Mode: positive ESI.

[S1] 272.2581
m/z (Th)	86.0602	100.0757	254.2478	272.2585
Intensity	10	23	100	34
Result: Likely formula C16H33NO2 ([M+H]+, ion C16H34NO2+). (p = 0.80). Observed at 9.5 min.
Fragment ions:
  86.0602 C4H8NO+
  100.0757 C5H10NO+
  254.2478 C16H32NO+ (loss of H2O)
  272.2585 C16H34NO2+ (precursor)
Ranked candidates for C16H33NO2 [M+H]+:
  CCCCCCCCCCCCN1CCOC(O)C1 (in silico), p=0.11
  other, p=0.89

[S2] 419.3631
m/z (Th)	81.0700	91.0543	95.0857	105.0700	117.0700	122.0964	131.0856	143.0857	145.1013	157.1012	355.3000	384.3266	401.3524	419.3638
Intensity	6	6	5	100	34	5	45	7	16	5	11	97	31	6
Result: Likely formula C26H46N2O2 ([M+H]+, ion C26H47N2O2+). (p = 0.85). Observed at 9.8 min.
Fragment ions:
  81.0700 C6H9+
  91.0543 C7H7+
  95.0857 C7H11+
  105.0700 C8H9+
  117.0700 C9H9+
  122.0964 C8H12N+
  131.0856 C10H11+
  143.0857 C11H11+
  145.1013 C11H13+
  157.1012 C12H13+
  355.3000 C25H39O+ (loss of CH8N2O)
  384.3266 C26H42NO+ (loss of H2O + NH3)
  401.3524 C26H45N2O+ (loss of H2O)
  419.3638 C26H47N2O2+ (precursor)

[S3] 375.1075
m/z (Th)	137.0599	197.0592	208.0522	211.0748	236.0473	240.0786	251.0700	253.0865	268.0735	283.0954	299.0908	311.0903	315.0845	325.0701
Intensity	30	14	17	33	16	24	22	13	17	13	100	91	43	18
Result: Likely formula C19H18O8 ([M+H]+, ion C19H19O8+). (p = 0.94). Observed at 10.6 min.
Fragment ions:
  137.0599 C8H9O2+
  197.0592 C13H9O2+
  208.0522 C14H8O2+•
  211.0748 C14H11O2+
  236.0473 C15H8O3+•
  240.0786 C15H12O3+•
  251.0700 C16H11O3+
  253.0865 C16H13O3+
  268.0735 C16H12O4+•
  299.0908 C17H15O5+ (loss of C2H4O3)
  325.0701 C18H13O6+ (loss of CH6O2)

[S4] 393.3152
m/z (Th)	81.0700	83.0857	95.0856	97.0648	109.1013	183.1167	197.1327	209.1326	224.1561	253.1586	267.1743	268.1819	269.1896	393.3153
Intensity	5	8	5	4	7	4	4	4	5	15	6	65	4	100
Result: Ion formula C28H41O+; adduct and structure open. (p = 0.95). Observed at 10.8 min.
Fragment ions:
  81.0700 C6H9+
  83.0857 C6H11+
  95.0856 C7H11+
  97.0648 C6H9O+
  109.1013 C8H13+
  183.1167 C14H15+
  197.1327 C15H17+
  209.1326 C16H17+
  253.1586 C18H21O+
  267.1743 C19H23O+
  268.1819 C19H24O+•
  269.1896 C19H25O+
  393.3153 C28H41O+ (precursor)

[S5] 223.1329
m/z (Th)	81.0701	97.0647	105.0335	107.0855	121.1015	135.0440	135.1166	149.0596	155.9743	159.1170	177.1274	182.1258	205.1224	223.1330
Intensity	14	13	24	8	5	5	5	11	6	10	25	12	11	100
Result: Ion formula C13H19O3+; adduct and structure open. (p = 1.00). Observed at 10.5 min.
Fragment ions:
  81.0701 C6H9+
  97.0647 C6H9O+
  105.0335 C7H5O+
  107.0855 C8H11+
  121.1015 C9H13+
  135.0440 C8H7O2+ (loss of C5H12O)
  135.1166 C10H15+ (loss of C3H4O3)
  149.0596 C9H9O2+ (loss of C4H10O)
  159.1170 C12H15+ (loss of CH2O2 + H2O)
  177.1274 C12H17O+ (loss of CH2O2)
  205.1224 C13H17O2+ (loss of H2O)
  223.1330 C13H19O3+ (precursor)

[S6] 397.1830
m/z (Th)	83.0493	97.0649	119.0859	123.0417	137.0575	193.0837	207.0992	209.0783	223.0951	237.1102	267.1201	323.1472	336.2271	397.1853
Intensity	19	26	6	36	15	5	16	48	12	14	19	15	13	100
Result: Likely formula C18H30O8 ([M+Na]+, ion C18H30NaO8+). (p = 0.92). Observed at 9.7 min.
Fragment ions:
  83.0493 C5H7O+
  97.0649 C6H9O+
  119.0859 C9H11+
  123.0417 C5H8NaO2+
  137.0575 C6H10NaO2+
  193.0837 C9H14NaO3+
  207.0992 C10H16NaO3+
  209.0783 C9H14NaO4+
  223.0951 C10H16NaO4+
  237.1102 C11H18NaO4+
  267.1201 C12H20NaO5+
  323.1472 C15H24NaO6+ (loss of C3H6O2)
  397.1853 C18H30NaO8+ (precursor)

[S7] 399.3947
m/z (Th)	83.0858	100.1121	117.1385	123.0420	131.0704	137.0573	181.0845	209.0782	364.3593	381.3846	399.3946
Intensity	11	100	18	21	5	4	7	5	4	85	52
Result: Likely formula C24H50N2O2 ([M+H]+, ion C24H51N2O2+). (p = 0.96). Observed at 9.8 min.
Fragment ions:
  83.0858 C6H11+
  100.1121 C6H14N+
  117.1385 C6H17N2+
  381.3846 C24H49N2O+ (loss of H2O)
  399.3946 C24H51N2O2+ (precursor)
Ranked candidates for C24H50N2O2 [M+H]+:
  N-(6-aminohexyl)-12-hydroxyoctadecanamide, CCCCCCC(O)CCCCCCCCCCC(=O)NCCCCCCN, p=0.30
  CCCCCCCCCCCCCCCC(O)CC(=O)NCCCCCCN (in silico), p=0.04
  CCCCCCCCC(O)CCCCCCCCC(=O)NCCCCCCN (in silico), p=0.03
  other, p=0.63

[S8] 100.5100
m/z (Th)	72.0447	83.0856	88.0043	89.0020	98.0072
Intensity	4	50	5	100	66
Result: Unknown. Observed at 10.6 min.

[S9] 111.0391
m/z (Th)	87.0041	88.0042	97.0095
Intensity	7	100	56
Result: Unassigned. Observed at 9.9 min.

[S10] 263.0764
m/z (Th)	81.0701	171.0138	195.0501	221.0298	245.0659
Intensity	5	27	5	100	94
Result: Formula C10H14O8 ([M+H]+), rings plus double bonds: 4. No structure assigned. Observed at 9.2 min.
Fragment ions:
  81.0701 C6H9+
  171.0138 C3H7O8+ (loss of C7H8)
  195.0501 C6H11O7+ (loss of C4H4O)
  221.0298 C7H9O8+ (loss of C3H6)
  245.0659 C10H13O7+ (loss of H2O)

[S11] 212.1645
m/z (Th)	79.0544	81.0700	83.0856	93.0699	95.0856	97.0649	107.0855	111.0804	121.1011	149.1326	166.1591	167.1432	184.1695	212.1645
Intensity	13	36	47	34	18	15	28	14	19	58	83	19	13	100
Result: Ion formula C12H22NO2+; adduct and structure open. (p = 1.00). Observed at 9.6 min.
Fragment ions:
  79.0544 C6H7+
  81.0700 C6H9+
  83.0856 C6H11+
  93.0699 C7H9+
  95.0856 C7H11+
  97.0649 C6H9O+
  107.0855 C8H11+
  111.0804 C7H11O+
  121.1011 C9H13+ (loss of C3H9NO2)
  149.1326 C11H17+ (loss of CH5NO2)
  166.1591 C11H20N+ (loss of CH2O2)
  167.1432 C11H19O+ (loss of CH3NO)
  184.1695 C11H22NO+ (loss of CO)
  212.1645 C12H22NO2+ (precursor)

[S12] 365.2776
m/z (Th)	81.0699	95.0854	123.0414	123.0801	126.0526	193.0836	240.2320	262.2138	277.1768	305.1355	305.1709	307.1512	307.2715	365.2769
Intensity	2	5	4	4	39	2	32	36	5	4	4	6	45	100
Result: [M+Na]+ of C19H38N2O3: Lauramidopropyl betaine, CCCCCCCCCCCC(=O)NCCC[N+](C)(C)CC(=O)[O-], or an isomer much like it. (p = 0.91). Observed at 10.3 min.
Fragment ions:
  81.0699 C6H9+
  95.0854 C7H11+
  123.0414 C5H8NaO2+
  123.0801 C8H11O+
  126.0526 C4H9NNaO2+
  193.0836 C9H14NaO3+
  240.2320 C15H30NO+
  262.2138 C15H29NNaO+
  277.1768 C15H26NaO3+ (loss of C4H12N2)
  307.2715 C17H36N2NaO+ (loss of C2H2O2)
  365.2769 C19H38N2NaO3+ (precursor)
Ranked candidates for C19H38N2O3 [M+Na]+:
  Lauramidopropyl betaine, CCCCCCCCCCCC(=O)NCCC[N+](C)(C)CC(=O)[O-], p=0.91
  other, p=0.09

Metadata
Acquired on: Q Exactive
Run type: blank
Method: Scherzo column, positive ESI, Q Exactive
Title: Tomato Endophyte Positive Mode
Tags: Tomato, Endophyte
MassIVE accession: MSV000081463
